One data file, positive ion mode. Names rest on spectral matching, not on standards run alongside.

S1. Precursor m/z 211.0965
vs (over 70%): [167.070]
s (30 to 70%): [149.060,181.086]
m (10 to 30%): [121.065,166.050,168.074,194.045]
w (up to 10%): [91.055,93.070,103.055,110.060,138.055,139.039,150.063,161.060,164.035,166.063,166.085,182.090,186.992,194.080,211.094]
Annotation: Ion formula C11H15O4+; adduct and structure open. Retention 0.5 min.

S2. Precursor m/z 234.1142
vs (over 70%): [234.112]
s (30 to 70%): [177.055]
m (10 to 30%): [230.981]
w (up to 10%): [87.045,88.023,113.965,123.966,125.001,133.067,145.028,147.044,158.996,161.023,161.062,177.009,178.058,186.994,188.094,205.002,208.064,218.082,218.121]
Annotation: No annotation. Retention 0.6 min.

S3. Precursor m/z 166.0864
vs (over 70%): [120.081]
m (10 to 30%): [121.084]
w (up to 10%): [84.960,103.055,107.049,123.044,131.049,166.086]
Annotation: Neutral formula C9H11NO2 ([M+H]+); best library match Phenylalanine, SMILES NC(Cc1ccccc1)C(=O)O. Belongs to Organic acids and derivatives > Carboxylic acids and derivatives. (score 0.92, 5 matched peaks). Retention 0.6 min.

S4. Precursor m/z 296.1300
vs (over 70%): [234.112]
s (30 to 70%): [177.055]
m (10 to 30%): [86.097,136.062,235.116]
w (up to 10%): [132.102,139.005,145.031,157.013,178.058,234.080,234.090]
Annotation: Likely formula C15H22NO3S ([M]+, ion C15H22NO3S+). Retention 0.7 min.
Chance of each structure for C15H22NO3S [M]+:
COc1cc(C=CC(=O)NCCC[S+](C)C)ccc1O (in silico): 0.23
something else: 0.77

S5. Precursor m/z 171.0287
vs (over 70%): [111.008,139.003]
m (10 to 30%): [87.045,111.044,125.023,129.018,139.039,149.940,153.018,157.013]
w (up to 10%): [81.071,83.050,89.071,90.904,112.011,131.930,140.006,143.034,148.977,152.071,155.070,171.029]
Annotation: Ion formula C7H7O5+; adduct and structure open. Retention 0.7 min.

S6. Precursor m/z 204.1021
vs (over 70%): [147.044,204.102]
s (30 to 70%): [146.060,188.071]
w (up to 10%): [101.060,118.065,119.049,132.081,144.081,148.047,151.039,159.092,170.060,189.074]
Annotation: Ion formula C12H14NO2+; adduct and structure open. Retention 1.2 min.

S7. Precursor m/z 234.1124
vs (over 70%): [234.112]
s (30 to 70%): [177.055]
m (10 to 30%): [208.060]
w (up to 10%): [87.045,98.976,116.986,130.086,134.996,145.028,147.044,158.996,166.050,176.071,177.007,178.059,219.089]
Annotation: Ion formula C13H16NO3+; adduct and structure open. Retention 1.5 min.

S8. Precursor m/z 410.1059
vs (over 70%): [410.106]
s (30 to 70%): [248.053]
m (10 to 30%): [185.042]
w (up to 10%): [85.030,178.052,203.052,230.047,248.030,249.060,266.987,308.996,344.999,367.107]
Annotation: Ion formula C16H21NNaO10+; adduct and structure open. Possibly formed in the source. Retention 1.5 min.

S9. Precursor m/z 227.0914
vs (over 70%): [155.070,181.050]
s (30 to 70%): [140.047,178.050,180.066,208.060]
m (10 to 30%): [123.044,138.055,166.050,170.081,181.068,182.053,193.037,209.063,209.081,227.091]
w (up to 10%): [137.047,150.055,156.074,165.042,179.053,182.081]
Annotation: Fragments: 209.081 C11H13O4+, 181.050 C9H9O4+, 155.070 C8H11O3+, 123.044 C7H7O2+. Likely formula C11H14O5 ([M+H]+, ion C11H15O5+). Retention 1.9 min.
Chance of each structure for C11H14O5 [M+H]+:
COc1cc(C(=O)CCO)cc(OC)c1O: 0.18
something else: 0.82

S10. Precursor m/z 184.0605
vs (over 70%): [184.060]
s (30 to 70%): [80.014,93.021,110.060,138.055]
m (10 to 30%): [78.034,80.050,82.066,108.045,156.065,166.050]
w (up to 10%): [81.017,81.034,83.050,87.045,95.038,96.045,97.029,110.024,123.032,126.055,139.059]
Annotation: Likely formula C8H9NO4 ([M+H]+, ion C8H10NO4+). Retention 2.0 min.
Chance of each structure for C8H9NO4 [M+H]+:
3,6-dimethoxypyridine-2-carboxylic acid, COc1ccc(OC)c(C(=O)O)n1: 0.11
something else: 0.89

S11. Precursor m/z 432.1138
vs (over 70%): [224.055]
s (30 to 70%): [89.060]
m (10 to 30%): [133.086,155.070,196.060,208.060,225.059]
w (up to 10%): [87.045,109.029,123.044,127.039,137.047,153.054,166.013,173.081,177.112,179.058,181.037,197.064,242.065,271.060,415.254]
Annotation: Ion formula C17H22NO12+; adduct and structure open. Retention 2.1 min.

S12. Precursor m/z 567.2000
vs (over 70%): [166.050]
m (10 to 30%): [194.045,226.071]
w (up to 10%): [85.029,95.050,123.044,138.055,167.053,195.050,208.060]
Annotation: Assigned ions: 226.071 C10H12NO5+, 194.045 C9H8NO4+, 166.050 C8H8NO3+. Likely formula C22H31NO15 ([M+NH4]+, ion C22H35N2O15+). Class: Benzoxazines. Retention 2.1 min.
Chance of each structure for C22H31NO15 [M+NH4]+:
COc1ccc2c(c1)OC(OC1OC(CO)C(O)C(OC3OC(CO)C(O)C(O)C3O)C1O)C(=O)N2OC (in silico): 0.07
COc1ccc2c(c1)OC(OC1OC(COC3OC(CO)C(O)C(O)C3O)C(O)C(O)C1O)C(=O)N2OC (in silico): 0.05
COc1ccc2c(c1)OC(OC1OC(CO)C(OC3OC(CO)C(O)C(O)C3O)C(O)C1O)C(=O)N2OC (in silico): 0.04
something else: 0.84

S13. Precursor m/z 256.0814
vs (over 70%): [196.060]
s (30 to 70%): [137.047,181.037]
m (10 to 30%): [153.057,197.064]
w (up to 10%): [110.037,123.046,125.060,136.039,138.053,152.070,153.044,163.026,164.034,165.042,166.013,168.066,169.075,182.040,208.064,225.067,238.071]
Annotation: Likely formula C11H13NO6 ([M+H]+, ion C11H14NO6+). Retention 2.2 min.

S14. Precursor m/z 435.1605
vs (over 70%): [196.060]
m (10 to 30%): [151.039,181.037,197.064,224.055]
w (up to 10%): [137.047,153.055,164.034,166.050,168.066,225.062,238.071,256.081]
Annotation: Peaks explained: 225.062 C7H13O8+, 224.055 C10H10NO5+, 196.060 C9H10NO4+, 153.055 C8H9O3+, 151.039 C8H7O3+. Likely formula C17H23NO11 ([M+NH4]+, ion C17H27N2O11+). Retention 2.2 min.
Chance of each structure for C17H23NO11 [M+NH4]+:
HDM2BOA-glucoside, COc1ccc2c(c1OC)OC(OC1OC(CO)C(O)C(O)C1O)C(=O)N2OC: 0.48
something else: 0.52

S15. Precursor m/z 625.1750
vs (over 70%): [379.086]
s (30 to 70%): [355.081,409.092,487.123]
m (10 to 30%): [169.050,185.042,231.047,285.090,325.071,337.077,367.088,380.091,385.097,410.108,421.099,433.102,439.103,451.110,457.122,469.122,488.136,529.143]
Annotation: Ion formula C28H33O16+; adduct and structure open. Retention 2.2 min.

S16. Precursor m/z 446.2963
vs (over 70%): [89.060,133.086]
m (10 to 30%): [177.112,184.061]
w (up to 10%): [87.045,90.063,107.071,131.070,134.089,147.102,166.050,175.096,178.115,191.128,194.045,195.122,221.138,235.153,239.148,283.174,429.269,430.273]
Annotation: Main product ions: 133.086 C6H13O3+, 89.060 C4H9O2+. Likely formula C19H40O10 ([M+NH4]+, ion C19H44NO10+). Class: Organooxygen compounds. Retention 2.3 min.
Chance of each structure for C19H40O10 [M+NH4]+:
CC(O)COCCOCCOCCOCCOCCOCCOCCOCCO: 0.27
CC(CO)OCCOCCOCCOCCOCCOCCOCCOCCO (in silico): 0.09
nonaethylene glycol monomethyl ether, COCCOCCOCCOCCOCCOCCOCCOCCOCCO: 0.07
OCCCOCCOCCOCCOCCOCCOCCOCCOCCO (in silico): 0.04
something else: 0.53

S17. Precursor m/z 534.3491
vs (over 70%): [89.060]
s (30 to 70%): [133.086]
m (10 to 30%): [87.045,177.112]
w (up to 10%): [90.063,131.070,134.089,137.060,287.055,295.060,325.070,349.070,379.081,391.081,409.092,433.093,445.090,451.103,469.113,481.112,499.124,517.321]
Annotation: Main product ions: 133.086 C6H13O3+, 89.060 C4H9O2+. Likely formula C23H48O12 ([M+NH4]+, ion C23H52NO12+). Class: Organooxygen compounds. Retention 2.5 min.
Chance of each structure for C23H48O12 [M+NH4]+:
CC(O)COCCOCCOCCOCCOCCOCCOCCOCCOCCOCCO: 0.30
COCCOCCOCCOCCOCCOCCOCCOCCOCCOCCOCCO: 0.28
OCCCOCCOCCOCCOCCOCCOCCOCCOCCOCCOCCO: 0.12
CC(CO)OCCOCCOCCOCCOCCOCCOCCOCCOCCOCCO (in silico): 0.03
something else: 0.27

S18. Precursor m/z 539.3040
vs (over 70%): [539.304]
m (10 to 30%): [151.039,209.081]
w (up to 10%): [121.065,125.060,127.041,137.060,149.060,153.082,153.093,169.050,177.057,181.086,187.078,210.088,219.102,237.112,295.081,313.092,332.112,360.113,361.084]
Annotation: Likely formula C23H48O12 ([M+Na]+, ion C23H48NaO12+). Class: Organooxygen compounds. Another ion of the same compound would help confirm this. Retention 2.5 min.

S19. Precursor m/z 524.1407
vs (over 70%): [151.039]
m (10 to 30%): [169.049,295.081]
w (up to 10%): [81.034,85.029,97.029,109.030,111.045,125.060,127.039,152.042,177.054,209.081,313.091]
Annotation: Ion formula C23H26NO13+; adduct and structure open. Retention 2.5 min.

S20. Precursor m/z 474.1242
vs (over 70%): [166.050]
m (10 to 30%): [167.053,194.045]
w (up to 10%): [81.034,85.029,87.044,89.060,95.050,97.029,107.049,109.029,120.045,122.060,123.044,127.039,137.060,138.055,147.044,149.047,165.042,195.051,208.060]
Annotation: Peaks explained: 194.045 C9H8NO4+, 166.050 C8H8NO3+, 127.039 C6H7O3+. Ion formula C19H24NO13+; adduct and structure open. Class: Organooxygen compounds. Retention 2.5 min.

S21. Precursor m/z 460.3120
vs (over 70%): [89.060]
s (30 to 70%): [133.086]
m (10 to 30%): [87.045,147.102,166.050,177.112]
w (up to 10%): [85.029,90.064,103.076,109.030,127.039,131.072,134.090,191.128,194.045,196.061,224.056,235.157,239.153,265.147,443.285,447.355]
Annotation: Assigned ions: 177.112 C8H17O4+, 166.050 C8H8NO3+, 147.102 C7H15O3+, 133.086 C6H13O3+, 89.060 C4H9O2+, 87.045 C4H7O2+. Likely formula C20H42O10 ([M+NH4]+, ion C20H46NO10+). Class: Organooxygen compounds. Retention 2.5 min.
Chance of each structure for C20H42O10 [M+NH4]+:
CC(O)COC(C)COCCOCCOCCOCCOCCOCCOCCO (in silico): 0.09
CC(CO)OCC(C)OCCOCCOCCOCCOCCOCCOCCO (in silico): 0.06
something else: 0.85

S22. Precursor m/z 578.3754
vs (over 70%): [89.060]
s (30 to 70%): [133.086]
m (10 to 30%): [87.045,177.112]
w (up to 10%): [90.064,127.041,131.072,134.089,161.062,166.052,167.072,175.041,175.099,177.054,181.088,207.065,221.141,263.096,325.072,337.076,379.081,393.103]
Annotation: Likely formula C25H52O13 ([M+NH4]+, ion C25H56NO13+). Class: Organooxygen compounds. Retention 2.6 min.
Chance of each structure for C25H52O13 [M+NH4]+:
COCCOCCOCCOCCOCCOCCOCCOCCOCCOCCOCCOCCO: 0.30
CC(O)COCCOCCOCCOCCOCCOCCOCCOCCOCCOCCOCCO: 0.13
OCCCOCCOCCOCCOCCOCCOCCOCCOCCOCCOCCOCCO (in silico): 0.04
something else: 0.53

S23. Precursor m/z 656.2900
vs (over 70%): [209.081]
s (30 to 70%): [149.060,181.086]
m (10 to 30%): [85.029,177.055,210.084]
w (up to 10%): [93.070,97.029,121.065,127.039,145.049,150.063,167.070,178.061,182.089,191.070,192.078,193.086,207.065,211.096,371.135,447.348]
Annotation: Main product ions: 209.081 C11H13O4+, 181.086 C10H13O3+, 177.055 C10H9O3+, 149.060 C9H9O2+. Likely formula C31H42O14 ([M+NH4]+, ion C31H46NO14+). Retention 2.6 min.

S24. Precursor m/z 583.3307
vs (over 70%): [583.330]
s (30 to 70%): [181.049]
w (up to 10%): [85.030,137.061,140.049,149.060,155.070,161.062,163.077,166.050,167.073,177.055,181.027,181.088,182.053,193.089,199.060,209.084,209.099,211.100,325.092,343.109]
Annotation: Likely formula C25H52O13 ([M+Na]+, ion C25H52NaO13+). Class: Organooxygen compounds. Another ion of the same compound would help confirm this. Retention 2.6 min.

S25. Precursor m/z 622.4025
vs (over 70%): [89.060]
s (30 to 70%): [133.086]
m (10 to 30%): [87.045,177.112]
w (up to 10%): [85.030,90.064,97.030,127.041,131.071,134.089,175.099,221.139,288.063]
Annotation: Likely formula C27H56O14 ([M+NH4]+, ion C27H60NO14+). Retention 2.6 min.
Chance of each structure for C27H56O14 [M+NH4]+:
COCCOCCOCCOCCOCCOCCOCCOCCOCCOCCOCCOCCOCCO: 0.30
CC(O)COCCOCCOCCOCCOCCOCCOCCOCCOCCOCCOCCOCCO (in silico): 0.04
something else: 0.66

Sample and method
Organism or sample type: Zea mays
Mass spectrometer: Q-Exactive
Study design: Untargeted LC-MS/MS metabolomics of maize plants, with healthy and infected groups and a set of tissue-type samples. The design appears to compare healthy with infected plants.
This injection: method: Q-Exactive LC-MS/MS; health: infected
Title: 3D-Maize I
Tags: Maize, Metabolomics, LC-MS/MS
